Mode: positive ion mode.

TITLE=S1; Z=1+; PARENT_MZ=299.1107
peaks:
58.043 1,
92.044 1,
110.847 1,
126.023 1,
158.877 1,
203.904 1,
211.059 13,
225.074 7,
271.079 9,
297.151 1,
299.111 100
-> [M+Na]+ of C12H20O7: Triethyl citrate, CCOC(=O)CC(O)(CC(=O)OCC)C(=O)OCC. Likely class: Carboxylic acids and derivatives. RT = 483 s.
Ranked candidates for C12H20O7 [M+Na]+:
  Triethyl citrate, CCOC(=O)CC(O)(CC(=O)OCC)C(=O)OCC: 0.91
  other: 0.09
Peak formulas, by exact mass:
  211.059 = C8H12NaO5+ loss of C4H8O2
  225.074 = C9H14NaO5+ loss of C3H6O2
  271.079 = C10H16NaO7+ loss of C2H4
  299.111 = C12H20NaO7+ precursor

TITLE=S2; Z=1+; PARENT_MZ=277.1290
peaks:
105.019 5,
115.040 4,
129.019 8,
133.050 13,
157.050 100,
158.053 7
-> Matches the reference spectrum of Triethyl citrate. Formula C12H20O7, ion [M+H]+, structure CCOC(=O)CC(O)(CC(=O)OCC)C(=O)OCC. Compound class: Organic acids and derivatives > Carboxylic acids and derivatives. RT = 494 s.
Peak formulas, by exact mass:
  105.019 = C3H5O4+ loss of C9H16O3
  115.040 = C5H7O3+ loss of C7H14O4

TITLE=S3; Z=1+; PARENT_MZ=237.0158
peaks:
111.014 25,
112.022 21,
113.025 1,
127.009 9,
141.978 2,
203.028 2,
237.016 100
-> Ion C10H9N2OS2+, likely [M+H]+ of C10H8N2OS2; structure open. Likely class: Pyridines and derivatives. RT = 499 s.
Ranked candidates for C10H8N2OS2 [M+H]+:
  2-(pyridin-2-yldisulfanyl)pyridin-3-ol, Oc1cccnc1SSc1ccccn1: 0.30
  6-(pyridin-2-yldisulfanyl)pyridin-3-ol, Oc1ccc(SSc2ccccn2)nc1: 0.21
  6-(pyridin-2-yldisulfanyl)-1H-pyridin-2-one, O=c1cccc(SSc2ccccn2)[nH]1: 0.03
  other: 0.46
Peak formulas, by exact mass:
  111.014 = C5H5NS+•
  112.022 = C5H6NS+ loss of C5H3NOS
  127.009 = C5H5NOS+•
  141.978 = C5H4NS2+ loss of C5H5NO
  203.028 = C10H7N2OS+ loss of H2S
  237.016 = C10H9N2OS2+ precursor

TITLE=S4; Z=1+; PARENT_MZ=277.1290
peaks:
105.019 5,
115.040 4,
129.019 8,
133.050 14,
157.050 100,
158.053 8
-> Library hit: Triethyl citrate; C12H20O7; [M+H]+; CCOC(=O)CC(O)(CC(=O)OCC)C(=O)OCC. RT = 504 s.
Peak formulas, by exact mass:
  105.019 = C3H5O4+ loss of C9H16O3
  115.040 = C5H7O3+ loss of C7H14O4

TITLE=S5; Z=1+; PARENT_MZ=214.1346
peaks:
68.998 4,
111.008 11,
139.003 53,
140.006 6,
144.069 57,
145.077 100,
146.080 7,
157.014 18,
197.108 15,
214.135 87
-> Ion C13H16N3+, likely [M+H]+ of C13H15N3; structure open. RT = 509 s.
Peak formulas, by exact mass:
  144.069 = C9H8N2+•
  145.077 = C9H9N2+ loss of C4H7N
  197.108 = C13H13N2+ loss of NH3
  214.135 = C13H16N3+ precursor

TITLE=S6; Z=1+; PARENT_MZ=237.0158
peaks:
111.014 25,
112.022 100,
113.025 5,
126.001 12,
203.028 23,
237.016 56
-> Ion C10H9N2OS2+, likely [M+H]+ of C10H8N2OS2; structure open. Likely class: Pyridines and derivatives. RT = 510 s.
Ranked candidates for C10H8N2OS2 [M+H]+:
  2-(pyridin-2-yldisulfanyl)pyridin-3-ol, Oc1cccnc1SSc1ccccn1: 0.46
  6-(pyridin-2-yldisulfanyl)pyridin-3-ol, Oc1ccc(SSc2ccccn2)nc1: 0.13
  other: 0.41
Peak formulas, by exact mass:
  111.014 = C5H5NS+•
  112.022 = C5H6NS+ loss of C5H3NOS
  126.001 = C5H4NOS+ loss of C5H5NS
  203.028 = C10H7N2OS+ loss of H2S
  237.016 = C10H9N2OS2+ precursor

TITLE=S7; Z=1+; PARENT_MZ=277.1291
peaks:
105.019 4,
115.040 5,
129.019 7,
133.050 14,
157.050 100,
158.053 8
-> [M+H]+, C12H20O7, C(C)OC(=O)C(O)(CC(=O)OCC)CC(=O)OCC, Triethyl citrate [level 2]. RT = 515 s.
Peak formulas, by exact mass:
  105.019 = C3H5O4+ loss of C9H16O3
  115.040 = C5H7O3+ loss of C7H14O4

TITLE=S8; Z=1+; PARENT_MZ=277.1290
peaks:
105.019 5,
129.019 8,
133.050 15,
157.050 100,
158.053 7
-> [M+H]+, C12H20O7, CCOC(=O)CC(O)(CC(=O)OCC)C(=O)OCC, Triethyl citrate [level 2]. RT = 526 s.
Peak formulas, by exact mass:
  105.019 = C3H5O4+ loss of C9H16O3

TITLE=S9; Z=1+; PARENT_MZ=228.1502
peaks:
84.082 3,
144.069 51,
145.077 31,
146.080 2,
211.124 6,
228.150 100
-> Ion C14H18N3+, likely [M+H]+ of C14H17N3; structure open. RT = 535 s.
Peak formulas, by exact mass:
  84.082 = C5H10N+ loss of C9H8N2
  144.069 = C9H8N2+•
  145.077 = C9H9N2+ loss of C5H9N
  211.124 = C14H15N2+ loss of NH3
  228.150 = C14H18N3+ precursor

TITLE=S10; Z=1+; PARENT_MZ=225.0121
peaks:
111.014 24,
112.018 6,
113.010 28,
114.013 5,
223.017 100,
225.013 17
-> No annotation. RT = 541 s

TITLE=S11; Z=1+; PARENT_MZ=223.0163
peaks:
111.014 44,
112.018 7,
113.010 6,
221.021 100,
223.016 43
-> No confident match or formula. RT = 541 s

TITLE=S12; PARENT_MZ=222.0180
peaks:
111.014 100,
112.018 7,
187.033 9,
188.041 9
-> No annotation. RT = 541 s

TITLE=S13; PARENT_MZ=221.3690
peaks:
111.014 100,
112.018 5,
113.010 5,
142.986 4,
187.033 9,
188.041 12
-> No confident match or formula. RT = 545 s

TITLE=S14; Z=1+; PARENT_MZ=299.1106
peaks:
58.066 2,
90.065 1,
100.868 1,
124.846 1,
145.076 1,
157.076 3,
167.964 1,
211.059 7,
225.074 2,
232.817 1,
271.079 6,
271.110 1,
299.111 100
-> [M+Na]+ of C12H20O7: Triethyl citrate, CCOC(=O)CC(O)(CC(=O)OCC)C(=O)OCC. Likely class: Carboxylic acids and derivatives. RT = 549 s.
Ranked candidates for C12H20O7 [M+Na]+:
  Triethyl citrate, CCOC(=O)CC(O)(CC(=O)OCC)C(=O)OCC: 0.91
  other: 0.09
Peak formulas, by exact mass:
  211.059 = C8H12NaO5+ loss of C4H8O2
  225.074 = C9H14NaO5+ loss of C3H6O2
  271.079 = C10H16NaO7+ loss of C2H4
  299.111 = C12H20NaO7+ precursor

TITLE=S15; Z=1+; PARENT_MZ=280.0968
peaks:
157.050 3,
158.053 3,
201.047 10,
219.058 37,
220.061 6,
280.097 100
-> Unknown. RT = 560 s

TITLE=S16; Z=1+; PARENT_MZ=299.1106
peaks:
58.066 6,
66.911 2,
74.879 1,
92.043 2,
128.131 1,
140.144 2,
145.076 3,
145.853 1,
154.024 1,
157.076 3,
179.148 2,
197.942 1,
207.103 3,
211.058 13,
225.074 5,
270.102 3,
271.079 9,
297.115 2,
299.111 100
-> [M+Na]+ of C12H20O7: Triethyl citrate, CCOC(=O)CC(O)(CC(=O)OCC)C(=O)OCC. Likely class: Carboxylic acids and derivatives. RT = 560 s.
Ranked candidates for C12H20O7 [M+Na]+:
  Triethyl citrate, CCOC(=O)CC(O)(CC(=O)OCC)C(=O)OCC: 0.91
  other: 0.09
Peak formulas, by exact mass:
  207.103 = C12H15O3+ loss of H5NaO4
  211.058 = C8H12NaO5+ loss of C4H8O2
  225.074 = C9H14NaO5+ loss of C3H6O2
  271.079 = C10H16NaO7+ loss of C2H4
  299.111 = C12H20NaO7+ precursor

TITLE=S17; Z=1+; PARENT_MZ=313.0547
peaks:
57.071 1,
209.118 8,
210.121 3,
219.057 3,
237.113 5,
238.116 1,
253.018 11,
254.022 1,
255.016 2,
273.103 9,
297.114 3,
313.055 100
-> Unassigned. RT = 568 s

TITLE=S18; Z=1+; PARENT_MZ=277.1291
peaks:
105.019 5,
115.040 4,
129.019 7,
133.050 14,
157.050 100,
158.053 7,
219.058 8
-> [M+H]+ of Triethyl citrate (C12H20O7); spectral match. CCOC(=O)CC(O)(CC(=O)OCC)C(=O)OCC. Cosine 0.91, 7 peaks. RT = 600 s.
Peak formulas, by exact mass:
  105.019 = C3H5O4+ loss of C9H16O3
  115.040 = C5H7O3+ loss of C7H14O4

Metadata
Source: Homo sapiens
Mass spectrometer: Q Exactive
Sample: material: cultured cells; treatment: Butyrate; time: 1 h
Data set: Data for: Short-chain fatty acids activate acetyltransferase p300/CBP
